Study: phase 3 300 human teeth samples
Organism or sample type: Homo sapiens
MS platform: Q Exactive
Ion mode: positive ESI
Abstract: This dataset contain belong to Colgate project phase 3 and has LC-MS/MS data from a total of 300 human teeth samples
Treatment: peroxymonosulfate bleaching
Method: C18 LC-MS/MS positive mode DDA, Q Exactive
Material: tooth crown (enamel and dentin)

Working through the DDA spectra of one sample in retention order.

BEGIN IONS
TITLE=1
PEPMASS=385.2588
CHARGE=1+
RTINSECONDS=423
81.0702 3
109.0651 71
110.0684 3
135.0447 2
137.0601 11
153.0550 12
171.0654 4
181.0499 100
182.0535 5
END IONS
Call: C21H37O6+; most likely C21H36O6 as [M+H]+. No structure assigned.
Possible structures for C21H36O6 [M+H]+ (probability): tributyl cyclohexane-1,2,3-tricarboxylate, CCCCOC(=O)C1CCCC(C(=O)OCCCC)C1C(=O)OCCCC (0.22); tributyl cyclohexane-1,2,4-tricarboxylate, CCCCOC(=O)C1CCC(C(=O)OCCCC)C(C(=O)OCCCC)C1 (0.15); tris(2-methylpropyl) cyclohexane-1,2,3-tricarboxylate, CC(C)COC(=O)C1CCCC(C(=O)OCC(C)C)C1C(=O)OCC(C)C (0.09); tributyl cyclohexane-1,3,5-tricarboxylate, CCCCOC(=O)C1CC(C(=O)OCCCC)CC(C(=O)OCCCC)C1 (0.06); tris(2-methylpropyl) cyclohexane-1,2,4-tricarboxylate, CC(C)COC(=O)C1CCC(C(=O)OCC(C)C)C(C(=O)OCC(C)C)C1 (0.06); other (0.42)
Peaks: m/z 109.0651 C7H9O+; m/z 137.0601 C8H9O2+; m/z 153.0550 C8H9O3+; m/z 171.0654 C8H11O4+; m/z 181.0499 C9H9O4+

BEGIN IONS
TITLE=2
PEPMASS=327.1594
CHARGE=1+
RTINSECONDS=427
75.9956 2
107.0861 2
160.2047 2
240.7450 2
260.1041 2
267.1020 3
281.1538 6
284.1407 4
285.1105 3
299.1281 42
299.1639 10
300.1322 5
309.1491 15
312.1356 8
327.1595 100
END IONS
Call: The ion is C20H23O4+. May be an in-source fragment.
Peaks: m/z 107.0861 C8H11+; m/z 267.1020 C17H15O3+; m/z 281.1538 C19H21O2+; m/z 299.1281 C18H19O4+; m/z 299.1639 C19H23O3+; m/z 309.1491 C20H21O3+; m/z 312.1356 C19H20O4+•; m/z 327.1595 precursor

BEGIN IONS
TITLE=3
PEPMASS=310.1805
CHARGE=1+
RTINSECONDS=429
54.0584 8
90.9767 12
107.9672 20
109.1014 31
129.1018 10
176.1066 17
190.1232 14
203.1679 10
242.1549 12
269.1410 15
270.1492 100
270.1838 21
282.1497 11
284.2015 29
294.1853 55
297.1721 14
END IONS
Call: The ion is C20H24NO2+.
Peaks: m/z 109.1014 C8H13+; m/z 176.1066 C11H14NO+; m/z 190.1232 C12H16NO+; m/z 242.1549 C16H20NO+; m/z 269.1410 C17H19NO2+•; m/z 270.1492 C17H20NO2+; m/z 282.1497 C18H20NO2+; m/z 297.1721 C19H23NO2+•
